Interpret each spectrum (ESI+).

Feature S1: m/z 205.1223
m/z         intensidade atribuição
91.0547     999         C7H7+ (C6H10O2 lost)
177.0909    307         C11H13O2+ (C2H4 lost)
205.1222    252         precursor
135.0441    219         C8H7O2+ (C5H10 lost)
159.1170    140         C12H15+ (CH2O2 lost)
133.1018    102         C10H13+ (C3H4O2 lost)
105.0701    78          C8H9+ (C5H8O2 lost)
159.0804    63          C11H11O+ (C2H6O lost)
131.0857    63          C10H11+ (C3H6O2 lost)
149.0596    60          C9H9O2+ (C4H8 lost)
79.0550     55          C6H7+ (C7H10O2 lost)
117.0702    53          C9H9+ (C4H8O2 lost)
55.0550     50          C4H7+ (C9H10O2 lost)
123.0444    48          C7H7O2+ (C6H10 lost)
Interpretation: Composition C13H17O2+; not identified further. It comes off at 199 s.

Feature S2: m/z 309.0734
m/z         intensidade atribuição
309.0732    999         precursor
147.0440    463         C9H7O2+ (C7H7NaO3 lost)
177.0543    247         C10H9O3+ (C6H5NaO2 lost)
81.0338     75          C5H5O+
187.1914    53
74.9388     44
Interpretation: Likely formula C16H14O5 ([M+Na]+, ion C16H14NaO5+). This ion alone may not settle the call. It comes off at 204 s.

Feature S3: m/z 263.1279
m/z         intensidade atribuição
139.0753    999         C8H11O2+ (C7H8O2 lost)
93.0704     548         C7H9+ (C8H10O4 lost)
127.0755    450         C7H11O2+ (C8H8O2 lost)
217.1222    440         C14H17O2+ (CH2O2 lost)
111.0807    387         C7H11O+ (C8H8O3 lost)
91.0547     306         C7H7+ (C8H12O4 lost)
125.0598    298         C7H9O2+ (C8H10O2 lost)
263.1276    266         precursor
79.0548     235         C6H7+ (C9H12O4 lost)
137.0597    221         C8H9O2+ (C7H10O2 lost)
55.0186     202         C3H3O+
245.1172    170         C15H17O3+ (H2O lost)
107.0495    163         C7H7O+ (C8H12O3 lost)
109.0651    160         C7H9O+ (C8H10O3 lost)
Interpretation: Composition C15H19O4+; not identified further. It comes off at 205 s.

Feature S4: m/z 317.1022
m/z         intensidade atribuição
167.0339    999         C8H7O4+ (C9H10O2 lost)
317.1013    363         precursor
177.0545    194         C10H9O3+ (C7H8O3 lost)
145.0286    83          C9H5O2+ (C8H12O4 lost)
Interpretation: Likely formula C17H16O6 ([M+H]+, ion C17H17O6+). It comes off at 207 s.
Candidates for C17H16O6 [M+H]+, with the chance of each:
  COc1cc(O)c(C(=O)C=Cc2ccc(O)c(OC)c2)c(O)c1 10%
  Eriodictyol 7,3'-dimethyl ether, COc1cc(O)c2c(c1)OC(c1ccc(O)c(OC)c1)CC2=O 8%
  something else 82%

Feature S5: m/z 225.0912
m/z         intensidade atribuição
225.0911    999         precursor
197.0959    323         C14H13O+ (CO lost)
182.0727    129         C13H10O+•
169.1015    88          C13H13+ (C2O2 lost)
154.0774    64          C12H10+•
141.0704    46          C11H9+ (C4H4O2 lost)
198.0990    35
181.0653    27          C13H9O+ (C2H4O lost)
153.0693    27          C12H9+ (C3H4O2 lost)
175.0389    27
56.9656     26
210.0683    25
142.1250    23
67.9406     18
Interpretation: Composition C15H13O2+; not identified further. It comes off at 209 s.

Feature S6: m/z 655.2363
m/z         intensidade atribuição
205.0471    999         C9H10NaO4+
232.0704    192         C11H13NaO4+•
429.1514    173         C21H26NaO8+
415.1367    145         C20H24NaO8+
218.0554    137         C10H11NaO4+•
655.2396    95          precursor
245.0779    88          C12H14NaO4+
177.0543    71          C10H9O3+
224.7408    39
Interpretation: Likely formula C32H40O13 ([M+Na]+, ion C32H40NaO13+). It comes off at 212 s.
Candidates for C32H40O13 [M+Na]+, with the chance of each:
  COc1cc(C(O)C(CO)Oc2c(OC)cc(C(O)C(CO)Oc3c(OC)cc(C=CCO)cc3OC)cc2OC)ccc1O (in silico) 8%
  COc1cc(C(O)C(CO)Oc2c(OC)cc(C=CCO)cc2OC)ccc1OC(CO)C(O)c1cc(OC)c(O)c(OC)c1 (in silico) 3%
  something else 89%

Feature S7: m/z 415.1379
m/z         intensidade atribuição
167.0703    999         C9H11O3+
181.0497    565         C9H9O4+
233.0807    253         C13H13O4+ (C9H10O4 lost)
107.0494    235         C7H7O+
201.0546    227         C12H9O3+
387.1438    150         C21H23O7+ (CO lost)
205.0856    125         C12H13O3+
415.1394    104         precursor
124.0516    97
300.7636    76
125.0594    71          C7H9O2+
168.0747    64
Interpretation: Composition C22H23O8+; not identified further. It comes off at 213 s.
Candidates, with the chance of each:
  COc1cc(C=C(C=O)C(C=O)=Cc2cc(OC)c(O)c(OC)c2)cc(OC)c1O as [M+H]+ 19%
  C=C(C(=O)c1cc(OC)c(O)c(OC)c1)C(CO)C(=O)c1cc(OC)c(O)c(OC)c1 as [M+H-H2O]+ 7%
  COc1cc(C2OC(=O)C3C(c4cc(OC)c(O)c(OC)c4)OCC23)cc(OC)c1O as [M+H-H2O]+ (in silico) 4%
  something else 70%

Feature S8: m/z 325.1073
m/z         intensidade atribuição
307.0967    999         C19H15O4+ (H2O lost)
163.0389    952         C9H7O3+ (C10H10O2 lost)
293.0806    741         C18H13O4+ (CH4O lost)
325.1063    591         precursor
265.0855    569         C17H13O3+ (C2H4O2 lost)
201.0543    507         C12H9O3+ (C7H8O2 lost)
292.0732    355         C18H12O4+•
233.0590    301
237.0910    258         C16H13O2+ (C3H4O3 lost)
137.0594    233         C8H9O2+ (C11H8O3 lost)
205.0652    214         C15H9O+ (C4H8O4 lost)
250.0618    172         C16H10O3+•
186.0309    150         C11H6O3+•
264.0782    134         C17H12O3+•
Interpretation: Composition C19H17O5+; not identified further. It comes off at 213 s.

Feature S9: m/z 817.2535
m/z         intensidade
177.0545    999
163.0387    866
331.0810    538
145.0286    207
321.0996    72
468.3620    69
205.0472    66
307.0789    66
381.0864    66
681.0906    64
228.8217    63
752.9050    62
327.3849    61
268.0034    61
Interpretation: Not annotated. It comes off at 214 s.

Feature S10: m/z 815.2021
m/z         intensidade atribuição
331.0808    999         C17H15O7+
177.0545    453         C10H9O3+
97.0287     137         C5H5O2+
145.0283    98          C9H5O2+
332.0846    86
167.0339    74          C8H7O4+
291.0846    46
245.0814    45          C14H13O4+
507.1135    30
Interpretation: [M+H]+ of C38H38O20: COc1cc(-c2cc(=O)c3c(O)cc(OC4OC(C(=O)O)C(O)C(O)C4OC4OC(COC(=O)C=Cc5ccc(O)cc5)C(O)C(O)C4O)cc3o2)cc(OC)c1O, or an isomer much like it. Likely class: Flavonoids. It comes off at 218 s.

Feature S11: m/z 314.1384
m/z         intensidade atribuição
177.0545    999         C10H9O3+ (C8H11NO lost)
121.0649    331         C8H9O+ (C10H11NO3 lost)
145.0283    278         C9H5O2+ (C9H15NO2 lost)
314.1382    173         precursor
178.0579    47
Interpretation: Composition C18H20NO4+; not identified further. Likely class: Phenols. It comes off at 222 s.

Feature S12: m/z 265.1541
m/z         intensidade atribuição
177.0545    999         C10H9O3+ feruloyl acylium
145.0283    167         C9H5O2+ (C5H16N2O lost)
265.1546    137         precursor
178.0579    64
89.1080     51          C4H13N2+ (piece *NCCCCN)
248.1281    49          C14H18NO3+ (NH3 lost)
72.0814     49          C4H10N+ (piece *CCCCN)
Interpretation: C14H20N2O3, seen as [M+H]+. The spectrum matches Feruloylputrescine, COc1cc(C=CC(=O)NCCCCN)ccc1O (MSI level 2). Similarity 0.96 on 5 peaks. It comes off at 226 s.

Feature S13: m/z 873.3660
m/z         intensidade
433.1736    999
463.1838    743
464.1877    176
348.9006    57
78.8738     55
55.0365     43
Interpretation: No annotation. It comes off at 229 s.

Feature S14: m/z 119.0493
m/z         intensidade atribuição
91.0547     999         C7H7+ (CO lost)
119.0493    796         precursor
59.0737     255
58.0658     209
65.0393     73          C5H5+ (C3H2O lost)
97.0079     37
Interpretation: Composition C8H7O+; not identified further. It comes off at 230 s.
Candidates, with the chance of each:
  Phenylacetic acid, O=C(O)Cc1ccccc1 as [M+H-H2O]+ 18%
  Benzofuran, c1ccc2occc2c1 as [M+H]+ 7%
  2-[(E)-but-1-en-3-ynyl]furan, C#CC=Cc1ccco1 as [M+H]+ 4%
  something else 71%

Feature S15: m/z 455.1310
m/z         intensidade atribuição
230.0548    999         C11H11NaO4+•
455.1312    559         precursor
231.0620    166
248.0649    151
217.0473    147         C10H10NaO4+
209.2488    44
300.7556    42
371.0013    40
121.1301    35
Interpretation: Likely formula C22H24O9 ([M+Na]+, ion C22H24NaO9+). It comes off at 234 s.
Candidates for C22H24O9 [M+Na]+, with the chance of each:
  COc1cc(C(=O)C(CO)Oc2c(OC)cc(C=CC=O)cc2OC)cc(OC)c1O (in silico) 15%
  COC(=O)C=Cc1ccc(OC(CO)C(=O)c2cc(OC)c(O)c(OC)c2)c(OC)c1 (in silico) 7%
  something else 78%

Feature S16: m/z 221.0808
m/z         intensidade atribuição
147.0439    999         C9H7O2+ (C3H6O2 lost)
177.0546    589         C10H9O3+ (C2H4O lost)
221.0805    501         precursor
145.0281    181         C9H5O2+ (C3H8O2 lost)
119.0491    103         C8H7O+ (C4H6O3 lost)
176.0790    90
178.0580    58
161.1328    40
175.0748    39
148.0475    35
151.0750    35
117.0335    31
Interpretation: Composition C12H13O4+; not identified further. It comes off at 237 s.

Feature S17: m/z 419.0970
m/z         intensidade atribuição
419.0969    999         precursor
299.0548    609         C16H11O6+ (C4H8O4 lost)
284.0681    473         C16H12O5+•
331.0819    369         C17H15O7+ (C3H4O3 lost)
330.0737    213         C17H14O7+•
312.0625    180         C17H12O6+•
329.0659    146         C17H13O7+ (C3H6O3 lost)
256.0742    108         C15H12O4+•
311.0565    93
255.0648    86          C15H11O4+ (C5H8O6 lost)
315.0504    73          C16H11O7+ (C4H8O3 lost)
122.9376    56
Interpretation: Composition C20H19O10+; not identified further. It comes off at 238 s.

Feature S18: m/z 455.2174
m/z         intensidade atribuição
177.0546    999         C10H9O3+
279.1700    299         C15H23N2O3+ (C10H8O3 lost)
145.0282    155         C9H5O2+
178.0580    53
Interpretation: Likely formula C25H30N2O6 ([M+H]+, ion C25H31N2O6+). Likely class: Cinnamic acids and derivatives. It comes off at 238 s.
Candidates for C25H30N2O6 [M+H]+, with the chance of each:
  COc1cc(C=CC(=O)NCCCCCNC(=O)C=Cc2ccc(O)c(OC)c2)ccc1O (in silico) 21%
  something else 79%

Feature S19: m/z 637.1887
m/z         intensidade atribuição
205.0470    999         C9H10NaO4+
267.0841    164         C11H16NaO6+
230.0546    141         C11H11NaO4+•
393.0931    135
266.0759    93
186.0276    71
147.0440    66          C9H7O2+
177.0544    59          C10H9O3+
173.1160    52
78.0427     46
107.0371    45
142.8462    43
314.8281    43
Interpretation: Likely formula C31H34O13 ([M+Na]+, ion C31H34NaO13+). It comes off at 239 s.

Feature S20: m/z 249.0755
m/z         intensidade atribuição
175.0753    999         C11H11O2+ (C2H2O3 lost)
219.0648    259         C12H11O4+ (CH2O lost)
160.0516    233         C10H8O2+•
201.0539    190
143.0489    141         C10H7O+ (C3H6O4 lost)
159.0440    136         C10H7O2+ (C3H6O3 lost)
187.0386    113         C11H7O3+ (C2H6O2 lost)
187.0751    88          C12H11O2+ (CH2O3 lost)
176.0787    77
117.0703    71          C9H9+ (C4H4O5 lost)
115.0543    69          C9H7+ (C4H6O5 lost)
226.9536    68
203.0709    67          C12H11O3+ (CH2O2 lost)
231.1393    62
Interpretation: Composition C13H13O5+; not identified further. It comes off at 240 s.

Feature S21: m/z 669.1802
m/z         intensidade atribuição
331.0808    999         C17H15O7+
177.0546    829         C10H9O3+
145.0282    160         C9H5O2+
332.0842    60
178.0577    46
321.0982    33
315.0470    33
Interpretation: Composition C33H33O15+; not identified further. Likely class: Flavonoids. It comes off at 240 s.

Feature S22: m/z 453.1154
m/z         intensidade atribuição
453.1150    999         precursor
221.0806    456         C12H13O4+
147.0439    246         C9H7O2+
243.0625    228         C12H12NaO4+
233.0420    54          C10H10NaO5+
244.0645    16
114.1265    14
353.8980    14
Interpretation: Likely formula C22H22O9 ([M+Na]+, ion C22H22NaO9+). It comes off at 240 s.

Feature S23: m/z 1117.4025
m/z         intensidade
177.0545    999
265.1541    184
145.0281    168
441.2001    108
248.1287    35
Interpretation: No annotation. It comes off at 246 s.

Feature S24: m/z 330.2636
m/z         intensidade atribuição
130.1226    999         C7H16NO+
295.2272    169         C18H31O3+ (H2O + NH3 lost)
315.0504    158
299.0564    103
141.1269    93          C9H17O+ (C9H19NO3 lost)
255.0670    87
95.0860     79          C7H11+
161.0961    75          C11H13O+ (C7H23NO3 lost)
270.0489    65
179.1068    59          C11H15O2+ (C7H21NO2 lost)
113.0965    57          C7H13O+
169.9901    55
91.0545     55          C7H7+
315.0865    54
Interpretation: Composition C18H36NO4+; not identified further. It comes off at 246 s.

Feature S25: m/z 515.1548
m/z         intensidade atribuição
177.0545    999         C10H9O3+
145.0284    196         C9H5O2+
303.0858    69          C16H15O6+
178.0581    46
Interpretation: Best ion formula, uncertain: C26H27O11+. Likely class: Cinnamic acids and derivatives. It comes off at 247 s.

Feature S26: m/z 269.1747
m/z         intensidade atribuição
81.0704     999         C6H9+ (C9H16O4 lost)
93.0703     723         C7H9+ (C8H16O4 lost)
67.0549     722         C5H7+
149.1325    676         C11H17+ (C4H8O4 lost)
269.1744    615         precursor
107.0856    504         C8H11+ (C7H14O4 lost)
159.1167    339         C12H15+ (C3H10O4 lost)
79.0547     309         C6H7+ (C9H18O4 lost)
57.0343     274         C3H5O+
121.1013    261         C9H13+ (C6H12O4 lost)
95.0859     242         C7H11+ (C8H14O4 lost)
133.1011    232         C10H13+ (C5H12O4 lost)
69.0705     230         C5H9+
139.0390    225         C7H7O3+ (C8H18O lost)
Interpretation: Composition C15H25O4+; not identified further. It comes off at 248 s.

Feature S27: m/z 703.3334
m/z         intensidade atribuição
177.0545    999         C10H9O3+
439.1879    393         C24H27N2O6+
72.0813     346         C4H10N+
323.0916    310         C19H15O5+
145.0284    230         C9H5O2+
201.0548    125         C12H9O3+
256.0592    78
422.1595    77          C24H24NO6+
291.0644    66
178.0587    50
529.2975    48          C35H37N4O+ (C3H10O8 lost)
338.8018    44
103.9216    44
106.9513    43
Interpretation: Likely formula C38H46N4O9 ([M+H]+, ion C38H47N4O9+). It comes off at 249 s.

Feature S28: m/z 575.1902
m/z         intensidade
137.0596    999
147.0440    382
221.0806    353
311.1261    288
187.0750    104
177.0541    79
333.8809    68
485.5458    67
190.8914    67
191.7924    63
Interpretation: Unassigned. It comes off at 250 s.

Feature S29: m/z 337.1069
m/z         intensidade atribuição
337.1062    999         precursor
305.0804    973         C19H13O4+ (CH4O lost)
277.0857    335         C18H13O3+ (C2H4O2 lost)
290.0560    311
177.0543    134         C10H9O3+ (C10H8O2 lost)
306.0841    133
137.0596    115         C8H9O2+
262.0619    105         C17H10O3+•
319.0956    103
213.0544    96          C13H9O3+ (C7H8O2 lost)
309.1114    89
162.0676    81
249.0901    74
161.0600    73          C10H9O2+ (C10H8O3 lost)
Interpretation: Composition C20H17O5+; not identified further. It comes off at 252 s.
Candidates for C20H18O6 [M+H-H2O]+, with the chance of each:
  COc1cc(C=C(C=O)Oc2ccc(C=CC=O)cc2OC)ccc1O 9%
  COc1cc(C2Oc3c(OC)cc(C=CC=O)cc3C2C=O)ccc1O 9%
  COc1cc(C=C(C=O)c2c(C=CC=O)ccc(OC)c2O)ccc1O 6%
  something else 76%

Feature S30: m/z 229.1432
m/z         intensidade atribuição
109.1014    999         C8H13+ (C4H8O4 lost)
67.0549     641         C5H7+ (C7H14O4 lost)
229.1428    427         precursor
173.1170    247         C9H17O3+ (C3H4O lost)
57.0342     129         C3H5O+ (C9H16O3 lost)
155.1067    92          C9H15O2+ (C3H6O2 lost)
119.0856    87          C9H11+ (C3H10O4 lost)
81.0704     64          C6H9+ (C6H12O4 lost)
111.0807    56          C7H11O+ (C5H10O3 lost)
59.0500     55          C3H7O+ (C9H14O3 lost)
83.0863     51          C6H11+ (C6H10O4 lost)
91.0551     49          C7H7+ (C5H14O4 lost)
137.0961    48          C9H13O+ (C3H8O3 lost)
93.0704     44          C7H9+ (C5H12O4 lost)
Interpretation: Likely formula C12H20O4 ([M+H]+, ion C12H21O4+). It comes off at 253 s.

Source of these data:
Acquired on: Q Exactive
Study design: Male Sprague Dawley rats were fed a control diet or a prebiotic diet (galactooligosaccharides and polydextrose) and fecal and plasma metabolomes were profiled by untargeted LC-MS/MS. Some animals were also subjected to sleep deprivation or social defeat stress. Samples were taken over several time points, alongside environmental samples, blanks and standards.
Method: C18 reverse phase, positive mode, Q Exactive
Run type: blank
Project: ONR Primary - Stool and Plasma
Keywords: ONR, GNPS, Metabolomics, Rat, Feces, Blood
